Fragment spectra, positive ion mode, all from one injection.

{"spectrum_id": 1, "charge": "1+", "precursor": 277.2156, "msms": [[55.0546, 9, "C4H7+"], [67.0545, 31, "C5H7+"], [69.0701, 16, "C5H9+"], [79.0544, 19, "C6H7+"], [81.0700, 37, "C6H9+"], [83.0853, 9, "C6H11+"], [93.0699, 40, "C7H9+"], [95.0855, 29, "C7H11+"], [105.0698, 11, "C8H9+"], [107.0855, 36, "C8H11+"], [109.1012, 16, "C8H13+"], [119.0854, 14, "C9H11+"], [121.1012, 64, "C9H13+"], [133.1011, 11, "C10H13+"], [135.1168, 54, "C10H15+"], [137.0595, 12, "C8H9O2+"], [145.1011, 9, "C11H13+"], [147.1169, 13, "C11H15+"], [149.1325, 26, "C11H17+"], [235.1691, 29, "C15H23O2+ (loss of C3H6)"], [259.2064, 17, "C18H27O+ (loss of H2O)"], [277.2155, 100, "precursor"]]}
Assignment: Composition C18H29O2+; not identified further. Class: Fatty Acyls. RT 215 s.

{"spectrum_id": 2, "charge": "1+", "precursor": 249.1482, "msms": [[73.0286, 6, "C3H5O2+"], [79.0544, 10, "C6H7+"], [81.0700, 15, "C6H9+"], [89.0233, 17, "C3H5O3+"], [90.0268, 7], [93.0699, 9, "C7H9+"], [95.0854, 8, "C7H11+"], [107.0856, 17, "C8H11+"], [109.0649, 9, "C7H9O+"], [111.0441, 9, "C6H7O2+"], [119.0854, 5, "C9H11+"], [121.1011, 9, "C9H13+"], [125.0597, 4, "C7H9O2+"], [135.0803, 5, "C9H11O+"], [137.0597, 100, "C8H9O2+"], [147.1166, 5, "C11H15+"], [149.0961, 4, "C10H13O+"], [175.1486, 5, "C13H19+ (loss of C2H2O3)"], [185.1320, 7, "C14H17+ (loss of CH2O2 + H2O)"], [203.1431, 5, "C14H19O+ (loss of CH2O2)"], [213.1274, 5, "C15H17O+ (loss of 2 H2O)"], [249.1478, 8, "precursor"]]}
Assignment: Composition C15H21O3+; not identified further. RT 215 s.

{"spectrum_id": 3, "charge": "1+", "precursor": 313.2362, "msms": [[57.0703, 32, "C4H9+"], [67.0545, 48, "C5H7+"], [69.0701, 48, "C5H9+"], [71.0857, 36, "C5H11+"], [73.0286, 59], [81.0700, 92, "C6H9+"], [83.0854, 31, "C6H11+"], [89.0597, 55], [93.0699, 75, "C7H9+"], [95.0855, 80, "C7H11+"], [99.0803, 44, "C6H11O+"], [105.0697, 30, "C8H9+"], [107.0854, 54, "C8H11+"], [109.1012, 50, "C8H13+"], [119.0855, 38, "C9H11+"], [121.1010, 67, "C9H13+"], [125.0960, 54, "C8H13O+"], [133.1010, 27, "C10H13+"], [135.1166, 43, "C10H15+"], [147.1171, 28, "C11H15+"], [277.2159, 100, "C18H29O2+ (loss of 2 H2O)"], [295.2265, 46, "C18H31O3+ (loss of H2O)"]]}
Assignment: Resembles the [M+H-H2O]+ spectrum of FA 18:2;O3 (m/z 311.2217); the precursor differs by +H2. That gives C18H33O4+. The link is tentative. RT 215 s.

{"spectrum_id": 4, "charge": "1+", "precursor": 281.2100, "msms": [[67.0545, 20, "C5H7+"], [79.0543, 17, "C6H7+"], [81.0700, 35, "C6H9+"], [83.0856, 22, "C6H11+"], [91.0542, 16, "C7H7+"], [93.0699, 32, "C7H9+"], [95.0855, 27, "C7H11+"], [107.0855, 31, "C8H11+"], [119.0855, 22, "C9H11+"], [121.1011, 80, "C9H13+"], [133.1012, 35, "C10H13+"], [135.1167, 36, "C10H15+"], [137.0597, 39, "C8H9O2+"], [137.0960, 31, "C9H13O+"], [147.1167, 23, "C11H15+"], [149.0961, 19, "C10H13O+"], [151.1117, 32, "C10H15O+"], [153.0909, 19, "C9H13O2+"], [213.1637, 30, "C16H21+ (loss of CH8O3)"], [231.1742, 34, "C16H23O+ (loss of CH6O2)"], [249.1847, 100, "C16H25O2+ (loss of CH4O)"], [281.2105, 31, "precursor"]]}
Assignment: Composition C17H29O3+; not identified further. RT 216 s.

{"spectrum_id": 5, "charge": "1+", "precursor": 299.2206, "msms": [[67.0545, 15, "C5H7+"], [79.0543, 14, "C6H7+"], [81.0700, 19, "C6H9+"], [83.0856, 14, "C6H11+"], [87.0441, 19, "C4H7O2+"], [89.0597, 24], [93.0699, 32, "C7H9+"], [95.0855, 21, "C7H11+"], [107.0855, 27, "C8H11+"], [119.0855, 15, "C9H11+"], [121.1011, 61, "C9H13+"], [131.0855, 13, "C10H11+"], [133.0858, 13], [133.1011, 24, "C10H13+"], [135.1168, 27, "C10H15+"], [137.0960, 19, "C9H13O+"], [147.1167, 19, "C11H15+"], [151.1117, 20, "C10H15O+"], [213.1638, 23, "C16H21+ (loss of CH10O4)"], [231.1743, 23, "C16H23O+ (loss of CH8O3)"], [249.1846, 100, "C16H25O2+ (loss of CH6O2)"], [281.2102, 14, "C17H29O3+ (loss of H2O)"]]}
Assignment: Composition C17H31O4+; not identified further. RT 217 s.

{"spectrum_id": 6, "charge": "1+", "precursor": 401.3408, "msms": [[73.0286, 17, "C3H5O2+"], [81.0700, 71, "C6H9+"], [93.0699, 23, "C7H9+"], [95.0855, 54, "C7H11+"], [107.0856, 34, "C8H11+"], [109.1012, 54, "C8H13+"], [119.0854, 26, "C9H11+"], [121.1012, 33, "C9H13+"], [123.1168, 18, "C9H15+"], [133.1012, 25, "C10H13+"], [135.1167, 47, "C10H15+"], [147.1168, 30, "C11H15+"], [149.1324, 28, "C11H17+"], [159.1162, 17, "C12H15+"], [161.1324, 41, "C12H17+"], [175.1478, 22, "C13H19+"], [203.1797, 19, "C15H23+"], [215.1795, 21, "C16H23+"], [255.2109, 20, "C19H27+"], [365.3206, 20, "C27H41+ (loss of 2 H2O)"], [383.3310, 100, "C27H43O+ (loss of H2O)"], [401.3423, 31, "precursor"]]}
Assignment: Composition C27H45O2+; not identified further. RT 217 s.
Chance of each structure for C27H44O2 [M+H]+: 6% CC(CCCC1(O)CC1)C1CCC2C3CC=C4CC(O)CCC4(C)C3CCC12C; 6% CC(CCC1OC1(C)C)C1CCC2C3C=CC4CC(O)CCC4(C)C3CCC12C; 5% CC(CCC(O)C1CC1)C1CCC2C3CC=C4CC(O)CCC4(C)C3CCC12C; 4% 24-oxocholest-25-en-3beta-ol, C=C(C)C(=O)CCC(C)C1CCC2C3CCC4CC(O)CCC4(C)C3CCC12C; 4% CC(=CO)CCCC(C)C1CCC2C3CC=C4CC(O)CCC4(C)C3CCC12C (in silico); 75% something else

{"spectrum_id": 7, "charge": "1+", "precursor": 317.2314, "msms": [[67.0545, 9, "C5H7+"], [81.0700, 16, "C6H9+"], [83.0856, 10, "C6H11+"], [93.0699, 16, "C7H9+"], [95.0855, 15, "C7H11+"], [97.1013, 9, "C7H13+"], [107.0855, 19, "C8H11+"], [109.1012, 9, "C8H13+"], [119.0855, 10, "C9H11+"], [121.1011, 39, "C9H13+"], [133.1010, 15, "C10H13+"], [135.1168, 19, "C10H15+"], [137.0961, 14, "C9H13O+"], [139.1117, 11, "C9H15O+"], [147.1168, 12, "C11H15+"], [151.1115, 13, "C10H15O+"], [213.1637, 20, "C16H21+"], [231.1743, 19, "C16H23O+ (loss of CH10O4)"], [249.1846, 100, "C16H25O2+ (loss of CH8O3)"], [250.1880, 9], [267.1594, 10], [281.2106, 34, "C17H29O3+ (loss of 2 H2O)"]]}
Assignment: Likely formula C17H32O5 ([M+H]+, ion C17H33O5+). RT 217 s.

{"spectrum_id": 8, "charge": "1+", "precursor": 415.3203, "msms": [[73.0286, 11, "C3H5O2+"], [81.0700, 15, "C6H9+"], [89.0597, 100], [95.0855, 19, "C7H11+"], [101.0597, 13, "C5H9O2+"], [107.0855, 12, "C8H11+"], [109.1011, 14, "C8H13+"], [113.0960, 13, "C7H13O+"], [121.1011, 13, "C9H13+"], [133.0859, 49], [133.1007, 9, "C10H13+"], [135.1168, 17, "C10H15+"], [147.1169, 15, "C11H15+"], [149.1326, 13, "C11H17+"], [161.1326, 17, "C12H17+"], [175.1481, 13, "C13H19+"], [177.1121, 12], [189.1636, 13, "C14H21+"], [203.1795, 11, "C15H23+"], [215.1796, 18, "C16H23+"], [257.2260, 11, "C19H29+"], [415.3206, 64, "precursor"]]}
Assignment: Composition C27H43O3+; not identified further. Class: Steroids and steroid derivatives. RT 218 s.

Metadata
Source given for the study: environmental samples
MS platform: Q Exactive
Preparation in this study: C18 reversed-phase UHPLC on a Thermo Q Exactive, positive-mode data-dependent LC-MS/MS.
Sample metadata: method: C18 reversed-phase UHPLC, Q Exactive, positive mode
Study: EMP 500 Metabolomics
